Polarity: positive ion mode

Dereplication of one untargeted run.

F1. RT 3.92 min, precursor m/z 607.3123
126.0918: 41 = C7H12NO+ | 136.1125: 31 | 148.0760: 251 = C9H10NO+ | 166.0865: 999 = C9H12NO2+ | 167.0897: 82 | 168.1022: 78 = C9H14NO2+ | 180.1021: 140 = C10H14NO2+ | 273.1601: 61 = C16H21N2O2+ | 291.1706: 298 = C16H23N2O3+ | 292.1743: 31 | 293.1866: 51 = C16H25N2O3+ | 299.1393: 39 | 301.1547: 184 = C17H21N2O3+ | 302.1586: 84
Result: Composition C33H43N4O7+; not identified further. Class: Tetrapyrroles and derivatives. Confidence 0.97.

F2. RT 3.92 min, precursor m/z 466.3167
76.0396: 124 = C2H6NO2+ | 95.0856: 63 = C7H11+ | 137.0603: 74 = C8H9O2+ | 158.0814: 62 = C7H12NO3+ | 159.1168: 86 = C12H15+ | 160.0758: 999 = C10H10NO+ | 193.0869: 81 = C11H13O3+ | 209.1329: 111 = C16H17+ | 227.1428: 87 = C16H19O+ | 319.2417: 111 = C24H31+ loss of C2H13NO6 | 337.2526: 285 = C24H33O+ loss of C2H11NO5 | 338.2562: 65 | 412.2848: 344 = C26H38NO3+ loss of 3 H2O | 413.2879: 89
Result: glycocholic acid, CC(CCC(=O)NCC(=O)O)C1CCC2C3C(O)CC4CC(O)CCC4(C)C3CC(O)C12C or a close isomer (C26H43NO6, [M+H]+). Class: Steroids and steroid derivatives. Confidence 0.96.
Candidates for C26H43NO6 [M+H]+, with the chance of each: glycocholic acid, CC(CCC(=O)NCC(=O)O)C1CCC2C3C(O)CC4CC(O)CCC4(C)C3CC(O)C12C, p=0.23; CC(CCC(=O)NCC(=O)O)C1CCC2C3(O)CCC4CC(O)CCC4(C)C3CC(O)C12C, p=0.17; CC(CCC(=O)NCC(=O)O)C1CCC2C3CC(O)C4(O)CC(O)CCC4(C)C3CCC12C, p=0.05; CC(CCC(=O)NCC(=O)O)C1CCC2C3CC(O)C4CC(O)CCC4(C)C3CC(O)C12C, p=0.03; none of these, p=0.52

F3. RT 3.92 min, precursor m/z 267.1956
81.0700: 163 = C6H9+ loss of C10H18O3 | 93.0700: 186 = C7H9+ loss of C9H18O3 | 107.0857: 224 = C8H11+ loss of C8H16O3 | 121.1014: 490 = C9H13+ loss of C7H14O3 | 133.1016: 214 = C10H13+ loss of C6H14O3 | 135.1171: 238 = C10H15+ loss of C6H12O3 | 137.0965: 313 = C9H13O+ loss of C7H14O2 | 151.1120: 187 = C10H15O+ loss of C6H12O2 | 184.0999: 205 | 213.1644: 145 = C16H21+ loss of 3 H2O | 231.1746: 225 = C16H23O+ loss of 2 H2O | 249.1851: 999 = C16H25O2+ loss of H2O | 250.1886: 212 | 267.1957: 173 = C16H27O3+ (precursor)
Result: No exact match. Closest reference: FA 18:2;O3 ([M+H-2H2O]+ 293.2111), shifted by -26.0157 (-C2H2). That gives C16H27O3+. Treat the relationship as a lead only.

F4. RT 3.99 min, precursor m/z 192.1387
72.0447: 27 | 100.0758: 65 = C5H10NO+ loss of C7H8 | 119.0494: 999 = C8H7O+ loss of C4H11N | 120.0527: 86 | 128.0195: 122 | 135.0444: 24 | 135.1172: 33 | 147.0442: 41 | 192.1386: 792 = C12H18NO+ (precursor)
Result: Composition C12H18NO+; not identified further. Class: Benzene and substituted derivatives. Confidence 1.00.

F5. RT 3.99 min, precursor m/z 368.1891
67.0546: 113 = C5H7+ | 79.0544: 121 = C6H7+ | 81.0700: 132 = C6H9+ | 86.0059: 121 = C3H4NS+ | 93.0700: 143 = C7H9+ | 95.0856: 142 = C7H11+ | 116.0708: 267 = C5H10NO2+ | 119.0859: 125 = C9H11+ | 132.0117: 637 = C4H6NO2S+ | 145.0286: 331 = C9H5O2+ | 177.0549: 999 = C10H9O3+ loss of C9H21NOS | 308.1683: 324 = C17H26NO2S+ loss of C2H4O2 | 322.1835: 254 = C18H28NO2S+ loss of CH2O2 | 368.1893: 395 = C19H30NO4S+ (precursor)
Result: C19H30NO4S+; most likely C19H29NO4S as [M+H]+. No structure assigned. Confidence 0.90.

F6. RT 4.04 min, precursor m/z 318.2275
67.0546: 122 = C5H7+ | 81.0700: 323 = C6H9+ | 95.0856: 345 = C7H11+ | 109.1013: 314 = C8H13+ | 121.1014: 153 = C9H13+ loss of C7H19NO5 | 123.1170: 154 = C9H15+ loss of C7H17NO5 | 135.1171: 201 = C10H15+ loss of C6H17NO5 | 201.1643: 632 = C15H21+ loss of CH11NO5 | 202.1677: 119 | 219.1745: 574 = C15H23O+ loss of CH9NO4 | 237.1850: 999 = C15H25O2+ loss of CH7NO3 | 238.1882: 195 | 265.1800: 246 = C16H25O3+ loss of 2 H2O + NH3 | 283.1904: 151 = C16H27O4+ loss of H2O + NH3
Result: C16H32NO5+; most likely C16H28O5 as [M+NH4]+. No structure assigned. Confidence 0.99.

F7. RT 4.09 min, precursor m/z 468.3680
81.0701: 227 = C6H9+ | 95.0856: 191 = C7H11+ | 109.1014: 341 = C8H13+ | 145.1015: 224 = C11H13+ | 171.1171: 171 = C13H15+ | 251.1793: 228 = C19H23+ | 253.1951: 187 = C19H25+ | 297.2215: 251 | 361.2892: 230 | 379.2997: 999 = C27H39O+ loss of H11NO4 | 380.3033: 344 | 397.3101: 699 = C27H41O2+ loss of H9NO3 | 398.3142: 189 | 415.3205: 416 = C27H43O3+ loss of 2 H2O + NH3
Result: C27H50NO5+; most likely C27H46O5 as [M+NH4]+. No structure assigned. Class: Steroids and steroid derivatives. Confidence 0.96.

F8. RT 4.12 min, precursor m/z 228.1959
55.0547: 155 = C4H7+ loss of C9H19NO2 | 67.0545: 282 = C5H7+ loss of C8H19NO2 | 69.0702: 195 = C5H9+ loss of C8H17NO2 | 81.0700: 424 = C6H9+ loss of C7H17NO2 | 83.0856: 403 = C6H11+ loss of C7H15NO2 | 95.0855: 999 = C7H11+ loss of C6H15NO2 | 97.1012: 287 = C7H13+ loss of C6H13NO2 | 109.1013: 610 = C8H13+ loss of C5H13NO2 | 119.0857: 184 = C9H11+ loss of C4H15NO2 | 133.1014: 206 = C10H13+ loss of C3H13NO2 | 147.1170: 121 = C11H15+ loss of C2H11NO2 | 175.1483: 651 = C13H19+ loss of 2 H2O + NH3 | 193.1591: 266 = C13H21O+ loss of H2O + NH3 | 228.1958: 116 = C13H26NO2+ (precursor)
Result: Composition C13H26NO2+; not identified further. Class: Fatty Acyls. Confidence 1.00.

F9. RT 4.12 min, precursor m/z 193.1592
81.0702: 314 = C6H9+ loss of C7H12O | 89.0598: 429 | 93.0699: 373 = C7H9+ loss of C6H12O | 95.0855: 459 = C7H11+ loss of C6H10O | 107.0856: 314 = C8H11+ loss of C5H10O | 109.1013: 343 = C8H13+ loss of C5H8O | 119.0857: 280 = C9H11+ loss of C4H10O | 133.1014: 401 = C10H13+ loss of C3H8O | 135.0443: 460 | 135.1171: 919 = C10H15+ loss of C3H6O | 154.1228: 244 | 170.9733: 331 | 175.1483: 840 = C13H19+ loss of H2O | 193.1592: 999 = C13H21O+ (precursor)
Result: Composition C13H21O+; not identified further. Class: Prenol lipids. May be an in-source fragment. Confidence 1.00.

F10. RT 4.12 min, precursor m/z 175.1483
79.0544: 101 = C6H7+ loss of C7H12 | 81.0699: 191 = C6H9+ loss of C7H10 | 91.0542: 91 = C7H7+ loss of C6H12 | 93.0699: 158 = C7H9+ loss of C6H10 | 95.0855: 105 = C7H11+ loss of C6H8 | 105.0700: 162 = C8H9+ loss of C5H10 | 106.9920: 166 | 107.0857: 88 = C8H11+ loss of C5H8 | 119.0856: 243 = C9H11+ loss of C4H8 | 125.0028: 177 | 133.1015: 312 = C10H13+ loss of C3H6 | 147.1170: 204 = C11H15+ loss of C2H4 | 158.0031: 97 | 175.1483: 999 = C13H19+ (precursor)
Result: Composition C13H19+; not identified further. May be an in-source fragment. Confidence 0.99.

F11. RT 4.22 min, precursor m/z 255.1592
57.0703: 105 = C4H9+ loss of C10H14O4 | 83.0857: 43 = C6H11+ loss of C8H12O4 | 95.0856: 77 = C7H11+ loss of C7H12O4 | 109.1013: 180 = C8H13+ loss of C6H10O4 | 123.0805: 48 = C8H11O+ loss of C6H12O3 | 137.0965: 93 = C9H13O+ loss of C5H10O3 | 139.0757: 140 = C8H11O2+ loss of C6H12O2 | 149.1326: 116 = C11H17+ loss of C3H6O4 | 151.1482: 130 = C11H19+ loss of C3H4O4 | 167.1432: 75 = C11H19O+ loss of C3H4O3 | 191.1435: 48 = C13H19O+ loss of CH2O2 + H2O | 195.1384: 999 = C12H19O2+ loss of C2H4O2 | 196.1417: 127 | 255.1591: 116 = C14H23O4+ (precursor)
Result: Composition C14H23O4+; not identified further. Confidence 0.99.

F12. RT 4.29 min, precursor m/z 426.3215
81.0700: 64 = C6H9+ | 95.0855: 43 = C7H11+ | 119.0858: 46 = C9H11+ | 135.1170: 41 = C10H15+ | 145.1015: 65 = C11H13+ | 159.1169: 54 = C12H15+ | 213.1637: 69 = C16H21+ | 245.1533: 58 | 301.1548: 182 | 337.2523: 45 = C24H33O+ loss of H11NO4 | 355.2631: 999 = C24H35O2+ loss of H9NO3 | 356.2665: 266 | 373.2738: 403 = C24H37O3+ loss of 2 H2O + NH3 | 374.2768: 158
Result: cholic acid, C24H40O5, [M+NH4]+, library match (level 2). SMILES CC(CCC(=O)O)C1CCC2C3C(O)CC4CC(O)CCC4(C)C3CC(O)C12C. Class: Steroids and steroid derivatives.

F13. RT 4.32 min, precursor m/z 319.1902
95.0856: 62 = C7H11+ | 121.1013: 51 = C9H13+ loss of C10H14O4 | 125.0963: 59 = C8H13O+ loss of C11H14O3 | 137.0965: 49 = C9H13O+ loss of C10H14O3 | 149.0963: 120 = C10H13O+ loss of C9H14O3 | 165.0912: 999 = C10H13O2+ loss of C9H14O2 | 166.0945: 86 | 177.0913: 122 = C11H13O2+ loss of C8H14O2 | 189.0912: 65 = C12H13O2+ loss of C7H14O2 | 203.1072: 169 = C13H15O2+ loss of C6H12O2 | 205.1227: 46 = C13H17O2+ loss of C6H10O2 | 283.1693: 163 = C19H23O2+ loss of 2 H2O | 301.1800: 209 = C19H25O3+ loss of H2O | 319.1901: 57 = C19H27O4+ (precursor)
Result: Composition C19H27O4+; not identified further. Confidence 1.00.

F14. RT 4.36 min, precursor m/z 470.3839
81.0700: 175 = C6H9+ | 107.0857: 136 = C8H11+ | 109.1014: 273 = C8H13+ | 145.1015: 274 = C11H13+ | 147.1173: 153 = C11H15+ | 159.1169: 161 = C12H15+ | 255.2106: 176 = C19H27+ | 363.3051: 161 | 381.3152: 999 = C27H41O+ loss of H11NO4 | 382.3188: 389 | 399.3258: 799 = C27H43O2+ loss of H9NO3 | 400.3293: 235 | 417.3364: 446 = C27H45O3+ loss of 2 H2O + NH3 | 418.3393: 140
Result: C27H52NO5+; most likely C27H48O5 as [M+NH4]+. No structure assigned. Class: Steroids and steroid derivatives. Confidence 0.99.
Candidates for C27H48O5 [M+NH4]+, with the chance of each: 5beta-Bufol, CC(CCCC(C)(O)CO)C1CCC2C3C(O)CC4CC(O)CCC4(C)C3CC(O)C12C, p=0.14; 5b-Cholestane-3a,7a,12a,24,25-pentol, CC(CCC(O)C(C)(C)O)C1CCC2C3C(O)CC4CC(O)CCC4(C)C3CC(O)C12C, p=0.08; 5b-Cholestane-3a,7a,12a,23R,25-pentol, CC(CC(O)CC(C)(C)O)C1CCC2C3C(O)CC4CC(O)CCC4(C)C3CC(O)C12C, p=0.05; 5beta-cholestane-3alpha,7alpha,12alpha,24,26-pentol, CC(CO)C(O)CCC(C)C1CCC2C3C(O)CC4CC(O)CCC4(C)C3CC(O)C12C, p=0.04; none of these, p=0.69

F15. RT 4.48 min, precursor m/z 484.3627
81.0701: 67 = C6H9+ | 95.0856: 93 = C7H11+ | 101.0598: 55 = C5H9O2+ | 105.0701: 57 = C8H9+ | 145.1015: 87 = C11H13+ | 159.1169: 89 = C12H15+ | 161.1326: 70 = C12H17+ | 213.1642: 104 = C16H21+ | 227.1796: 91 = C17H23+ | 253.1953: 60 = C19H25+ | 413.3052: 999 = C27H41O3+ loss of H9NO3 | 414.3085: 400 | 431.3154: 437 = C27H43O4+ loss of 2 H2O + NH3 | 432.3187: 124
Result: C27H50NO6+; most likely C27H46O6 as [M+NH4]+. No structure assigned. Class: Steroids and steroid derivatives. Confidence 0.97.
Candidates for C27H46O6 [M+NH4]+, with the chance of each: CC(CCC(O)C(C)C(=O)O)C1CCC2C3C(O)CC4CC(O)CCC4(C)C3CC(O)C12C, p=0.13; CC(CCCC(C)(O)C(=O)O)C1CCC2C3C(O)CC4CC(O)CCC4(C)C3CC(O)C12C, p=0.11; CC(CCC(O)C(C)C(=O)O)C1C(O)CC2C3C(O)CC4CC(O)CCC4(C)C3CCC21C, p=0.03; none of these, p=0.73

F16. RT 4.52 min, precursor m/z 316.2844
60.0449: 999 = C2H6NO+ | 67.0546: 148 = C5H7+ | 69.0702: 123 = C5H9+ | 81.0700: 166 = C6H9+ | 83.0856: 177 = C6H11+ | 91.8893: 138 | 95.0855: 230 = C7H11+ | 97.0649: 190 = C6H9O+ | 109.1014: 173 = C8H13+ | 111.1171: 108 = C8H15+ | 121.1014: 155 = C9H13+ loss of C9H25NO3 | 280.2623: 118 | 298.2738: 124 = C18H36NO2+ loss of H2O | 316.2841: 405 = C18H38NO3+ (precursor)
Result: C18H38NO3+; most likely C18H37NO3 as [M+H]+. No structure assigned. Confidence 0.79.

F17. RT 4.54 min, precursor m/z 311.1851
57.0703: 244 = C4H9+ | 81.0701: 95 = C6H9+ | 93.0699: 73 = C7H9+ | 95.0855: 117 = C7H11+ | 107.0857: 116 = C8H11+ | 137.0601: 218 = C8H9O2+ loss of C9H18O3 | 147.0443: 123 = C9H7O2+ loss of C8H20O3 | 153.0546: 105 = C8H9O3+ loss of C9H18O2 | 177.0912: 211 = C11H13O2+ loss of C6H14O3 | 209.1175: 999 = C12H17O3+ loss of C5H10O2 | 210.1208: 159 | 237.1122: 801 = C13H17O4+ loss of C4H10O | 238.1156: 136 | 255.1228: 134 = C13H19O5+ loss of C4H8
Result: Best ion formula, uncertain: C17H27O5+. Confidence 0.88.

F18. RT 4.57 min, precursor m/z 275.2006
81.0702: 355 = C6H9+ loss of C12H18O2 | 95.0858: 409 = C7H11+ loss of C11H16O2 | 107.0858: 381 = C8H11+ loss of C10H16O2 | 119.0860: 355 = C9H11+ loss of C9H16O2 | 121.1014: 633 = C9H13+ loss of C9H14O2 | 131.0861: 361 = C10H11+ loss of C8H16O2 | 133.1017: 373 = C10H13+ loss of C8H14O2 | 135.0809: 338 = C9H11O+ loss of C9H16O | 137.0967: 380 = C9H13O+ loss of C9H14O | 145.1017: 354 = C11H13+ loss of C7H14O2 | 159.1172: 394 = C12H15+ loss of C6H12O2 | 173.1329: 999 = C13H17+ loss of C5H10O2 | 177.0913: 816 = C11H13O2+ loss of C7H14 | 275.2010: 648 = C18H27O2+ (precursor)
Result: Composition C18H27O2+; not identified further. Confidence 1.00.

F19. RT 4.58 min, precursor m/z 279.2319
67.0546: 741 = C5H7+ | 69.0702: 202 = C5H9+ | 81.0701: 999 = C6H9+ loss of C12H22O2 | 83.0857: 231 = C6H11+ loss of C12H20O2 | 93.0700: 189 = C7H9+ loss of C11H22O2 | 95.0855: 937 = C7H11+ loss of C11H20O2 | 109.1013: 633 = C8H13+ loss of C10H18O2 | 121.1013: 294 = C9H13+ loss of C9H18O2 | 123.1170: 341 = C9H15+ loss of C9H16O2 | 135.1173: 197 = C10H15+ loss of C8H16O2 | 149.0235: 201 | 225.1023: 197 | 261.2216: 186 = C18H29O+ loss of H2O | 279.2321: 405 = C18H31O2+ (precursor)
Result: Composition C18H31O2+; not identified further. Class: Fatty Acyls. Confidence 1.00.

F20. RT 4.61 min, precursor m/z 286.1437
69.0702: 54 = C5H9+ | 84.0808: 28 = C5H10N+ tetrahydropyridinium (piperidine type) | 86.0965: 34 = C5H12N+ | 95.0856: 26 | 112.0758: 70 = C6H10NO+ loss of C11H10O2 | 115.0544: 39 = C9H7+ loss of C8H13NO3 | 135.0443: 217 = C8H7O2+ loss of C9H13NO | 143.0493: 57 = C10H7O+ loss of C7H13NO2 | 171.0442: 61 = C11H7O2+ loss of C6H13NO | 173.0598: 37 = C11H9O2+ loss of C6H11NO | 201.0551: 999 = C12H9O3+ loss of C5H11N | 202.0585: 158 | 268.2636: 21 | 286.1437: 698 = C17H20NO3+ (precursor)
Result: [M+H]+, C17H19NO3, O=C(C=CC=Cc1ccc2c(c1)OCO2)N1CCCCC1, Piperine [level 2]. (Alkaloids and derivatives)
